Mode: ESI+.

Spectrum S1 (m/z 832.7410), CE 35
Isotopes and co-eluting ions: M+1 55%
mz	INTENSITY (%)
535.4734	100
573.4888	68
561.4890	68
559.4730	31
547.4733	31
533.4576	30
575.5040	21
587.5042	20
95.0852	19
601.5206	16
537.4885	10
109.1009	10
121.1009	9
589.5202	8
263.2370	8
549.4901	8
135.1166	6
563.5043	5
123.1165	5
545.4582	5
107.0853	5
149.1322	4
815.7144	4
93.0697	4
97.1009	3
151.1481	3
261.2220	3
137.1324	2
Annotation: Level 3: TG 49:3 | C52H94O6 | [M+NH4]+. Sum composition; the individual chains are not resolved. Retention time: 11.8 min.
Annotated peaks: 93.0697: C7H9+ | 95.0852: C7H11+ | 107.0853: C8H11+ | 109.1009: C8H13+ | 121.1009: C9H13+ | 123.1165: C9H15+ | 135.1166: C10H15+ | 149.1322: C11H17+ | 263.2370: C18H31O+ | 533.4576: C34H61O4+ | 535.4734: C34H63O4+ | 537.4885: C34H65O4+ | 545.4582: C35H61O4+ | 547.4733: C35H63O4+ | 549.4901: C35H65O4+ | 559.4730: C36H63O4+ | 561.4890: C36H65O4+ | 563.5043: C36H67O4+ | 573.4888: C37H65O4+ | 575.5040: C37H67O4+ | 587.5042: C38H67O4+ | 589.5202: C38H69O4+ | 601.5206: C39H69O4+ | 815.7144: C52H95O6+ (NH3 lost)

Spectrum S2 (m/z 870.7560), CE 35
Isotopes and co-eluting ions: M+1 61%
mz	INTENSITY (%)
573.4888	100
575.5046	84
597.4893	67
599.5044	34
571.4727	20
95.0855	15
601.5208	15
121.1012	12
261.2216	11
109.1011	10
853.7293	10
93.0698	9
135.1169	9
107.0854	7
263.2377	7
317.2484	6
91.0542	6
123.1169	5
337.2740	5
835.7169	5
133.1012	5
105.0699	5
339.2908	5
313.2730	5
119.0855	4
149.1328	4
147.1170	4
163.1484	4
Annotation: triacylglycerol; TG 52:5; C55H96O6; [M+NH4]+. Retention time: 11.8 min.
Annotated peaks: 91.0542: C7H7+ | 93.0698: C7H9+ | 95.0855: C7H11+ | 105.0699: C8H9+ | 107.0854: C8H11+ | 109.1011: C8H13+ | 119.0855: C9H11+ | 121.1012: C9H13+ | 123.1169: C9H15+ | 135.1169: C10H15+ | 261.2216: C18H29O+ | 263.2377: C18H31O+ | 313.2730: C19H37O3+ | 317.2484: C21H33O2+ | 337.2740: C21H37O3+ | 339.2908: C21H39O3+ | 571.4727: C37H63O4+ | 573.4888: C37H65O4+ | 575.5046: C37H67O4+ | 597.4893: C39H65O4+ | 599.5044: C39H67O4+ | 601.5208: C39H69O4+ | 835.7169: C55H95O5+ (H2O + NH3 lost) | 853.7293: C55H97O6+ (NH3 lost)

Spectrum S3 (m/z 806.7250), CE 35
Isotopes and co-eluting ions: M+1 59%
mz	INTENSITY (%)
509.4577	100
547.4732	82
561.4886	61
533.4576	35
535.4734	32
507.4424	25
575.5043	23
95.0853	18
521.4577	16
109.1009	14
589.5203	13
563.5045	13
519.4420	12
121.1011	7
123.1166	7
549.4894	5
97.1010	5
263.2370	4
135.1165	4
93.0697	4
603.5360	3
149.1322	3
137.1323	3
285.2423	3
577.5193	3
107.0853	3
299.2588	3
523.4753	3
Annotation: Lipid: TG 47:2 (C50H92O6, [M+NH4]+). Retention time: 11.8 min.
Annotated peaks: 95.0853: C7H11+ | 97.1010: C7H13+ | 109.1009: C8H13+ | 121.1011: C9H13+ | 123.1166: C9H15+ | 135.1165: C10H15+ | 263.2370: C18H31O+ | 507.4424: C32H59O4+ | 509.4577: C32H61O4+ | 519.4420: C33H59O4+ | 521.4577: C33H61O4+ | 533.4576: C34H61O4+ | 535.4734: C34H63O4+ | 547.4732: C35H63O4+ | 549.4894: C35H65O4+ | 561.4886: C36H65O4+ | 563.5045: C36H67O4+ | 575.5043: C37H67O4+ | 589.5203: C38H69O4+

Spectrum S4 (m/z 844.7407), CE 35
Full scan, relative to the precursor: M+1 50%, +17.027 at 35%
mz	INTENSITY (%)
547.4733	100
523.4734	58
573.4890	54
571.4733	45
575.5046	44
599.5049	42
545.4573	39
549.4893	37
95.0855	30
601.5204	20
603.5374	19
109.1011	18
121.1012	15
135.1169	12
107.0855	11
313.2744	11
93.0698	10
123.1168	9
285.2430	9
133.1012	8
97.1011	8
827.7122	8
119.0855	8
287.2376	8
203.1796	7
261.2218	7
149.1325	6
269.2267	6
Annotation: [M+NH4]+ of TG 50:4, C53H94O6 (rule-based lipid annotation). Retention time: 11.8 min.
Annotated peaks: 93.0698: C7H9+ | 95.0855: C7H11+ | 97.1011: C7H13+ | 107.0855: C8H11+ | 109.1011: C8H13+ | 119.0855: C9H11+ | 121.1012: C9H13+ | 123.1168: C9H15+ | 135.1169: C10H15+ | 149.1325: C11H17+ | 203.1796: C15H23+ | 261.2218: C18H29O+ | 269.2267: C20H29+ | 285.2430: C17H33O3+ | 287.2376: C20H31O+ | 313.2744: C19H37O3+ | 523.4734: C33H63O4+ | 545.4573: C35H61O4+ | 547.4733: C35H63O4+ | 549.4893: C35H65O4+ | 571.4733: C37H63O4+ | 573.4890: C37H65O4+ | 575.5046: C37H67O4+ | 599.5049: C39H67O4+ | 601.5204: C39H69O4+ | 603.5374: C39H71O4+ | 827.7122: C53H95O6+ (NH3 lost)

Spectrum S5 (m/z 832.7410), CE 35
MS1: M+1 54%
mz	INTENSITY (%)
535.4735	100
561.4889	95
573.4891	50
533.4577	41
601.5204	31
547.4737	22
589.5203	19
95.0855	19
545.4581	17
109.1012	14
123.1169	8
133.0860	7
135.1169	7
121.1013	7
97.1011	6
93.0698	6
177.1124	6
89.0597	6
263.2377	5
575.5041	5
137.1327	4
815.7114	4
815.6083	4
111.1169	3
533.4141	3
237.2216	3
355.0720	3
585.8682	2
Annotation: triacylglycerol; TG 49:3; C52H94O6; [M+NH4]+. Only the total of carbons and double bonds is known. Retention time: 11.7 min.
Annotated peaks: 93.0698: C7H9+ | 95.0855: C7H11+ | 97.1011: C7H13+ | 109.1012: C8H13+ | 121.1013: C9H13+ | 123.1169: C9H15+ | 135.1169: C10H15+ | 137.1327: C10H17+ | 263.2377: C18H31O+ | 533.4577: C34H61O4+ | 535.4735: C34H63O4+ | 545.4581: C35H61O4+ | 547.4737: C35H63O4+ | 561.4889: C36H65O4+ | 573.4891: C37H65O4+ | 575.5041: C37H67O4+ | 589.5203: C38H69O4+ | 601.5204: C39H69O4+

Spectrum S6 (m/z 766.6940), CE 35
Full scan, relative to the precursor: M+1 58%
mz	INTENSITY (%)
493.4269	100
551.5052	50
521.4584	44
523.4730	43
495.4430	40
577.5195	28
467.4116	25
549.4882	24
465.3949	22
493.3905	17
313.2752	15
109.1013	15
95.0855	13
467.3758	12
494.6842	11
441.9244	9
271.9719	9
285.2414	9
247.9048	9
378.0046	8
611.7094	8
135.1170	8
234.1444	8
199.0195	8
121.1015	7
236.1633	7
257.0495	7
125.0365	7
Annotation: Lipid: TG 44:1 (C47H88O6, [M+NH4]+). Retention time: 11.6 min.
Annotated peaks: 95.0855: C7H11+ | 109.1013: C8H13+ | 121.1015: C9H13+ | 135.1170: C10H15+ | 313.2752: C19H37O3+ | 465.3949: C29H53O4+ | 467.4116: C29H55O4+ | 493.4269: C31H57O4+ | 495.4430: C31H59O4+ | 521.4584: C33H61O4+ | 523.4730: C33H63O4+ | 549.4882: C35H65O4+ | 551.5052: C35H67O4+ | 577.5195: C37H69O4+

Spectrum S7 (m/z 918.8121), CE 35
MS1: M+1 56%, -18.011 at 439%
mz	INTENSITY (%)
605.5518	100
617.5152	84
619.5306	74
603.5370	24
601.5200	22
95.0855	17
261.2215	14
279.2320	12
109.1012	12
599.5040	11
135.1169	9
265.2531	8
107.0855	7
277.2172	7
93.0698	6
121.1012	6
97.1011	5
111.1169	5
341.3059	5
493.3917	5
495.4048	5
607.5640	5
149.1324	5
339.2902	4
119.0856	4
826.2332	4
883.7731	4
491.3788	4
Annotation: Ion C57H108NO7+, likely [M+NH4]+ of C57H104O7; structure open. Likely class: Glycerolipids. (p = 0.95). Retention time: 11.7 min.
Annotated peaks: 93.0698: C7H9+ | 95.0855: C7H11+ | 97.1011: C7H13+ | 107.0855: C8H11+ | 109.1012: C8H13+ | 111.1169: C8H15+ | 119.0856: C9H11+ | 121.1012: C9H13+ | 135.1169: C10H15+ | 149.1324: C11H17+ | 261.2215: C18H29O+ | 265.2531: C18H33O+ | 277.2172: C18H29O2+ | 279.2320: C18H31O2+ | 339.2902: C21H39O3+ | 341.3059: C21H41O3+ | 495.4048: C30H55O5+ | 601.5200: C39H69O4+ | 603.5370: C39H71O4+ | 605.5518: C39H73O4+ | 607.5640: C39H75O4+ | 617.5152: C39H69O5+ | 619.5306: C39H71O5+ | 883.7731: C57H103O6+ (H2O + NH3 lost)

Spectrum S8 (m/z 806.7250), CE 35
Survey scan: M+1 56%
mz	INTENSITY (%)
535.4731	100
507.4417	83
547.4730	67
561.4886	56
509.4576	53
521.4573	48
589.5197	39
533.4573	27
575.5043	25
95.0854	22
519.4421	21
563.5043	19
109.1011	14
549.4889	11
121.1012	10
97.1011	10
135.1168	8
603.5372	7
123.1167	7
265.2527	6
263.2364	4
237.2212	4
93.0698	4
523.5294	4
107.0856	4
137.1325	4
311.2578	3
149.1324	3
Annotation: triacylglycerol; TG 47:2; C50H92O6; [M+NH4]+. Retention time: 11.7 min.
Annotated peaks: 95.0854: C7H11+ | 97.1011: C7H13+ | 109.1011: C8H13+ | 121.1012: C9H13+ | 123.1167: C9H15+ | 135.1168: C10H15+ | 237.2212: C16H29O+ | 263.2364: C18H31O+ | 265.2527: C18H33O+ | 507.4417: C32H59O4+ | 509.4576: C32H61O4+ | 519.4421: C33H59O4+ | 521.4573: C33H61O4+ | 533.4573: C34H61O4+ | 535.4731: C34H63O4+ | 547.4730: C35H63O4+ | 549.4889: C35H65O4+ | 561.4886: C36H65O4+ | 563.5043: C36H67O4+ | 575.5043: C37H67O4+ | 589.5197: C38H69O4+ | 603.5372: C39H71O4+

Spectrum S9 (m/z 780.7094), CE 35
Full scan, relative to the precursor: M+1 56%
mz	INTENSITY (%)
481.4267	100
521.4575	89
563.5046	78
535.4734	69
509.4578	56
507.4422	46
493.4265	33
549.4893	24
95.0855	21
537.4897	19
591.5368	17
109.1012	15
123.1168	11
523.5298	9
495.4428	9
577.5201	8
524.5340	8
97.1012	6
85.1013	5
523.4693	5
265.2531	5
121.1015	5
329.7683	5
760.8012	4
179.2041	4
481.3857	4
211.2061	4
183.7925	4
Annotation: triacylglycerol; TG 45:1; C48H90O6; [M+NH4]+. Only the total of carbons and double bonds is known. Retention time: 11.6 min.
Annotated peaks: 85.1013: C6H13+ | 95.0855: C7H11+ | 97.1012: C7H13+ | 109.1012: C8H13+ | 121.1015: C9H13+ | 123.1168: C9H15+ | 265.2531: C18H33O+ | 481.4267: C30H57O4+ | 493.4265: C31H57O4+ | 495.4428: C31H59O4+ | 507.4422: C32H59O4+ | 509.4578: C32H61O4+ | 521.4575: C33H61O4+ | 535.4734: C34H63O4+ | 537.4897: C34H65O4+ | 549.4893: C35H65O4+ | 563.5046: C36H67O4+ | 577.5201: C37H69O4+ | 591.5368: C38H71O4+

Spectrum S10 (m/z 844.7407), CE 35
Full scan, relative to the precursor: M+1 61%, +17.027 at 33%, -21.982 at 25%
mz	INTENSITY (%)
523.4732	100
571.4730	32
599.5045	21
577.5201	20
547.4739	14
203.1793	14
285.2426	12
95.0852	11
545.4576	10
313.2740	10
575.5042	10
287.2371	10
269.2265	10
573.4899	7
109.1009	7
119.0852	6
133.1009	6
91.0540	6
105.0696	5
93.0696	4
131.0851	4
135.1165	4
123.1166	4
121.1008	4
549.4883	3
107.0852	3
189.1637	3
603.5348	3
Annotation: Lipid: TG 50:4 (C53H94O6, [M+NH4]+). Retention time: 11.9 min.
Annotated peaks: 91.0540: C7H7+ | 95.0852: C7H11+ | 105.0696: C8H9+ | 109.1009: C8H13+ | 119.0852: C9H11+ | 203.1793: C15H23+ | 269.2265: C20H29+ | 285.2426: C17H33O3+ | 287.2371: C20H31O+ | 313.2740: C19H37O3+ | 523.4732: C33H63O4+ | 545.4576: C35H61O4+ | 547.4739: C35H63O4+ | 571.4730: C37H63O4+ | 573.4899: C37H65O4+ | 575.5042: C37H67O4+ | 577.5201: C37H69O4+ | 599.5045: C39H67O4+

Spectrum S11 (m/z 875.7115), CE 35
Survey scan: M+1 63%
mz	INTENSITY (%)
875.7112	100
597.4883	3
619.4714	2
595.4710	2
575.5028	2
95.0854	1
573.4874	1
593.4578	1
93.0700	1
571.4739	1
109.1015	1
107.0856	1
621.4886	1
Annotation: Ion C55H96NaO6+, likely [M+Na]+ of C55H96O6; structure open. (p = 0.94). Retention time: 11.7 min.
Annotated peaks: 93.0700: C7H9+ | 95.0854: C7H11+ | 107.0856: C8H11+ | 109.1015: C8H13+ | 571.4739: C37H63O4+ | 593.4578: C39H61O4+ | 597.4883: C39H65O4+ | 619.4714: C39H64NaO4+ | 621.4886: C41H65O4+ | 875.7112: C55H96NaO6+ precursor

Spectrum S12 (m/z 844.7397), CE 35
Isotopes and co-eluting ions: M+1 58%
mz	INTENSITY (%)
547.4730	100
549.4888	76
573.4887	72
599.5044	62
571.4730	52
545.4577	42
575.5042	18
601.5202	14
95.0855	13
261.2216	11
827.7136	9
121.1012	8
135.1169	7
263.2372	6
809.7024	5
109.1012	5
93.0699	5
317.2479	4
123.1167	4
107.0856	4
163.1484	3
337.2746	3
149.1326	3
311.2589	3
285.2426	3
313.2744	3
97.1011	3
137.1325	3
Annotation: Level 3: TG 50:4 | C53H94O6 | [M+NH4]+. Retention time: 11.6 min.
Annotated peaks: 93.0699: C7H9+ | 95.0855: C7H11+ | 109.1012: C8H13+ | 121.1012: C9H13+ | 123.1167: C9H15+ | 135.1169: C10H15+ | 261.2216: C18H29O+ | 263.2372: C18H31O+ | 317.2479: C21H33O2+ | 545.4577: C35H61O4+ | 547.4730: C35H63O4+ | 549.4888: C35H65O4+ | 571.4730: C37H63O4+ | 573.4887: C37H65O4+ | 575.5042: C37H67O4+ | 599.5044: C39H67O4+ | 601.5202: C39H69O4+ | 809.7024: C53H93O5+ (H2O + NH3 lost) | 827.7136: C53H95O6+ (NH3 lost)

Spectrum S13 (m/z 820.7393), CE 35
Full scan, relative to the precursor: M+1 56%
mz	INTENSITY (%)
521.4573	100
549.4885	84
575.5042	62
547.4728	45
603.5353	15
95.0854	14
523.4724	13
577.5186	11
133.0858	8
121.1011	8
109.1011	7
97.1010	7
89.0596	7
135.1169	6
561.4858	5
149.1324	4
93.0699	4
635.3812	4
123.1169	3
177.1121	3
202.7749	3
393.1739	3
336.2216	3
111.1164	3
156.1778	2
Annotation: Lipid: TG 48:2 (C51H94O6, [M+NH4]+). Retention time: 11.8 min.
Annotated peaks: 95.0854: C7H11+ | 97.1010: C7H13+ | 109.1011: C8H13+ | 121.1011: C9H13+ | 135.1169: C10H15+ | 149.1324: C11H17+ | 521.4573: C33H61O4+ | 523.4724: C33H63O4+ | 547.4728: C35H63O4+ | 549.4885: C35H65O4+ | 561.4858: C36H65O4+ | 575.5042: C37H67O4+ | 577.5186: C37H69O4+ | 603.5353: C39H71O4+

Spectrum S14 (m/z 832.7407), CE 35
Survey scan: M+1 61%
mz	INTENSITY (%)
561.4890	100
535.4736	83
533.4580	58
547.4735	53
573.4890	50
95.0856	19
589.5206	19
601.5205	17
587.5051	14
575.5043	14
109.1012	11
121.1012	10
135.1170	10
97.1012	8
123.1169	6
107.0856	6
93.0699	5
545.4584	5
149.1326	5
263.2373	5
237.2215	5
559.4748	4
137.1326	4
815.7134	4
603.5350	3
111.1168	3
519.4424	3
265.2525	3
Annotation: Level 3: TG 49:3 | C52H94O6 | [M+NH4]+. Retention time: 11.7 min.
Annotated peaks: 93.0699: C7H9+ | 95.0856: C7H11+ | 97.1012: C7H13+ | 107.0856: C8H11+ | 109.1012: C8H13+ | 121.1012: C9H13+ | 123.1169: C9H15+ | 135.1170: C10H15+ | 137.1326: C10H17+ | 149.1326: C11H17+ | 237.2215: C16H29O+ | 263.2373: C18H31O+ | 533.4580: C34H61O4+ | 535.4736: C34H63O4+ | 545.4584: C35H61O4+ | 547.4735: C35H63O4+ | 561.4890: C36H65O4+ | 573.4890: C37H65O4+ | 575.5043: C37H67O4+ | 587.5051: C38H67O4+ | 589.5206: C38H69O4+ | 601.5205: C39H69O4+

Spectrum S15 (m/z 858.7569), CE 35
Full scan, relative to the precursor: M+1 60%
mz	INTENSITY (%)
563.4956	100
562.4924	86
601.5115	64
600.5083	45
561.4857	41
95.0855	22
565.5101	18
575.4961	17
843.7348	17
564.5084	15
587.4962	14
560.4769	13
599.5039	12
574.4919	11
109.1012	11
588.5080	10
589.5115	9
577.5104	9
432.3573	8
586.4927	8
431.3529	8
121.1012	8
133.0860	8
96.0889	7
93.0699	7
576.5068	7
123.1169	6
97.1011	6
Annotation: [M+NH4]+ of TG 51:4, C54H96O6 (rule-based lipid annotation). Retention time: 11.8 min.
Annotated peaks: 93.0699: C7H9+ | 95.0855: C7H11+ | 97.1011: C7H13+ | 109.1012: C8H13+ | 121.1012: C9H13+ | 123.1169: C9H15+ | 431.3529: C28H47O3+ | 599.5039: C39H67O4+ | 843.7348: C53H97NO6+•

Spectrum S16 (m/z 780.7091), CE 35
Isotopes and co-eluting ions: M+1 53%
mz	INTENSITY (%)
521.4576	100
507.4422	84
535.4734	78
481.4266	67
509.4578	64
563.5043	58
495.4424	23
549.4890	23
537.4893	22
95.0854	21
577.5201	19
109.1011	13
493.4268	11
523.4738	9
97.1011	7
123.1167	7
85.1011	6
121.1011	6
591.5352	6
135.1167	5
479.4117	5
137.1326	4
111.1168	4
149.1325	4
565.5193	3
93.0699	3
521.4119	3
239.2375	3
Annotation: Level 3: TG 45:1 | C48H90O6 | [M+NH4]+. Retention time: 11.7 min.
Annotated peaks: 85.1011: C6H13+ | 95.0854: C7H11+ | 97.1011: C7H13+ | 109.1011: C8H13+ | 121.1011: C9H13+ | 123.1167: C9H15+ | 135.1167: C10H15+ | 137.1326: C10H17+ | 479.4117: C30H55O4+ | 481.4266: C30H57O4+ | 493.4268: C31H57O4+ | 495.4424: C31H59O4+ | 507.4422: C32H59O4+ | 509.4578: C32H61O4+ | 521.4576: C33H61O4+ | 523.4738: C33H63O4+ | 535.4734: C34H63O4+ | 537.4893: C34H65O4+ | 549.4890: C35H65O4+ | 563.5043: C36H67O4+ | 577.5201: C37H69O4+ | 591.5352: C38H71O4+

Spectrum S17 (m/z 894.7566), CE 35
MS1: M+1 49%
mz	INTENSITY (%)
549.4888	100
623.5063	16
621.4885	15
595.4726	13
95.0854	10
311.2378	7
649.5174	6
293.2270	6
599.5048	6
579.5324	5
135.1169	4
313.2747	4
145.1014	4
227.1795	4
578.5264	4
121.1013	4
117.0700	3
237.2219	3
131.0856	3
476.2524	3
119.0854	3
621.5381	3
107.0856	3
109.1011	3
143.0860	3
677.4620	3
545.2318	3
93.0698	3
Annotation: triacylglycerol; TG 54:7; C57H96O6; [M+NH4]+. Retention time: 11.7 min.
Annotated peaks: 95.0854: C7H11+ | 135.1169: C10H15+ | 293.2270: C22H29+ | 311.2378: C22H31O+ | 313.2747: C19H37O3+ | 549.4888: C35H65O4+ | 595.4726: C39H63O4+ | 599.5048: C39H67O4+ | 621.4885: C41H65O4+ | 623.5063: C41H67O4+ | 649.5174: C43H69O4+

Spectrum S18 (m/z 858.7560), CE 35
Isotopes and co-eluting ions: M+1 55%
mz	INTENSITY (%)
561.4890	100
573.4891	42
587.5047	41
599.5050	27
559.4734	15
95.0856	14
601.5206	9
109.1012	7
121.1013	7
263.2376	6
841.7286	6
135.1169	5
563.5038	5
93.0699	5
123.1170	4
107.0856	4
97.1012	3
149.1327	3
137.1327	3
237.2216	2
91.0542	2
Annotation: triacylglycerol; TG 51:4; C54H96O6; [M+NH4]+. Retention time: 11.7 min.
Annotated peaks: 93.0699: C7H9+ | 95.0856: C7H11+ | 109.1012: C8H13+ | 121.1013: C9H13+ | 123.1170: C9H15+ | 135.1169: C10H15+ | 263.2376: C18H31O+ | 559.4734: C36H63O4+ | 561.4890: C36H65O4+ | 563.5038: C36H67O4+ | 573.4891: C37H65O4+ | 587.5047: C38H67O4+ | 599.5050: C39H67O4+ | 601.5206: C39H69O4+ | 841.7286: C54H97O6+ (NH3 lost)

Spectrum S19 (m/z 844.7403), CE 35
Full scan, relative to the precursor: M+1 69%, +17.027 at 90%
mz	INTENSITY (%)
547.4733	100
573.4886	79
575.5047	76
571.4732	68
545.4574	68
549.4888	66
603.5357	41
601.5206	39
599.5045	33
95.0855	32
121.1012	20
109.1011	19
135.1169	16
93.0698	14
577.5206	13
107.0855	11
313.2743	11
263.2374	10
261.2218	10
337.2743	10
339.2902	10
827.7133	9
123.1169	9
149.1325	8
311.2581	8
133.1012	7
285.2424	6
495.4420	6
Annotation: triacylglycerol; TG 50:4; C53H94O6; [M+NH4]+. Retention time: 11.8 min.
Annotated peaks: 93.0698: C7H9+ | 95.0855: C7H11+ | 107.0855: C8H11+ | 109.1011: C8H13+ | 121.1012: C9H13+ | 123.1169: C9H15+ | 135.1169: C10H15+ | 149.1325: C11H17+ | 261.2218: C18H29O+ | 263.2374: C18H31O+ | 285.2424: C17H33O3+ | 311.2581: C19H35O3+ | 313.2743: C19H37O3+ | 337.2743: C21H37O3+ | 339.2902: C21H39O3+ | 495.4420: C31H59O4+ | 545.4574: C35H61O4+ | 547.4733: C35H63O4+ | 549.4888: C35H65O4+ | 571.4732: C37H63O4+ | 573.4886: C37H65O4+ | 575.5047: C37H67O4+ | 577.5206: C37H69O4+ | 599.5045: C39H67O4+ | 601.5206: C39H69O4+ | 603.5357: C39H71O4+ | 827.7133: C53H95O6+ (NH3 lost)

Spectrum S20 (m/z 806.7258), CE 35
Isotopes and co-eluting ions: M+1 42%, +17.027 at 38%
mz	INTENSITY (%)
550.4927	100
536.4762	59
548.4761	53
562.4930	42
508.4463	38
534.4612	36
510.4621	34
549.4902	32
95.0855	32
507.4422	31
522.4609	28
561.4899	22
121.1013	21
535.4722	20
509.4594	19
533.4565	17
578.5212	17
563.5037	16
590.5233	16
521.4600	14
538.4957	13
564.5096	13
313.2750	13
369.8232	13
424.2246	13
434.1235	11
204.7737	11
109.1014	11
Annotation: Lipid: TG 47:2 (C50H92O6, [M+NH4]+). Retention time: 11.9 min.
Annotated peaks: 95.0855: C7H11+ | 109.1014: C8H13+ | 121.1013: C9H13+ | 313.2750: C19H37O3+ | 507.4422: C32H59O4+ | 533.4565: C34H61O4+ | 535.4722: C34H63O4+ | 549.4902: C35H65O4+ | 561.4899: C36H65O4+ | 563.5037: C36H67O4+

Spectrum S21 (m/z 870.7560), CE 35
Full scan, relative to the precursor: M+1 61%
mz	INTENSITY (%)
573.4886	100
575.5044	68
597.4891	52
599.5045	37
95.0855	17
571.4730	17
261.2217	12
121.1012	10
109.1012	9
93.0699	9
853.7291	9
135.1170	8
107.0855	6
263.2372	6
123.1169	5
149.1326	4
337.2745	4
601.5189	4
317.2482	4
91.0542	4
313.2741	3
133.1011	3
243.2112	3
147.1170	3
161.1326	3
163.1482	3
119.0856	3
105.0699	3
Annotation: [M+NH4]+ of TG 52:5, C55H96O6 (rule-based lipid annotation). Sum composition; the individual chains are not resolved. Retention time: 11.7 min.
Annotated peaks: 93.0699: C7H9+ | 95.0855: C7H11+ | 107.0855: C8H11+ | 109.1012: C8H13+ | 121.1012: C9H13+ | 123.1169: C9H15+ | 135.1170: C10H15+ | 149.1326: C11H17+ | 261.2217: C18H29O+ | 263.2372: C18H31O+ | 337.2745: C21H37O3+ | 571.4730: C37H63O4+ | 573.4886: C37H65O4+ | 575.5044: C37H67O4+ | 597.4891: C39H65O4+ | 599.5045: C39H67O4+ | 853.7291: C55H97O6+ (NH3 lost)

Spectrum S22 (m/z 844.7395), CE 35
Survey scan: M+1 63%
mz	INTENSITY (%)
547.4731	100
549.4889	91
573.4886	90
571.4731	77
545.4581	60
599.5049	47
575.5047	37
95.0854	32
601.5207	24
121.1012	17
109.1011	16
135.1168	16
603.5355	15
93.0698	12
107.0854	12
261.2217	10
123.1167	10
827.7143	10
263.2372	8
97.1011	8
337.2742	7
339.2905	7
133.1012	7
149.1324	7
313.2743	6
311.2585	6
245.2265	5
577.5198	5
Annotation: Level 3: TG 50:4 | C53H94O6 | [M+NH4]+. Sum composition; the individual chains are not resolved. Retention time: 11.7 min.
Annotated peaks: 93.0698: C7H9+ | 95.0854: C7H11+ | 97.1011: C7H13+ | 107.0854: C8H11+ | 109.1011: C8H13+ | 121.1012: C9H13+ | 123.1167: C9H15+ | 135.1168: C10H15+ | 149.1324: C11H17+ | 245.2265: C18H29+ | 261.2217: C18H29O+ | 263.2372: C18H31O+ | 311.2585: C19H35O3+ | 313.2743: C19H37O3+ | 337.2742: C21H37O3+ | 339.2905: C21H39O3+ | 545.4581: C35H61O4+ | 547.4731: C35H63O4+ | 549.4889: C35H65O4+ | 571.4731: C37H63O4+ | 573.4886: C37H65O4+ | 575.5047: C37H67O4+ | 577.5198: C37H69O4+ | 599.5049: C39H67O4+ | 601.5207: C39H69O4+ | 603.5355: C39H71O4+ | 827.7143: C53H95O6+ (NH3 lost)

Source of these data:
Organism or sample type: Homo sapiens
Mass spectrometer: Obitrap ID-X Tribrid
Clinical group: deceased body donor
Material: tibial bone
Decomposition stage: Fresh
Method: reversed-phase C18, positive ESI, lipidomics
Time: 2-10 days (fresh, pre-placement)
Project: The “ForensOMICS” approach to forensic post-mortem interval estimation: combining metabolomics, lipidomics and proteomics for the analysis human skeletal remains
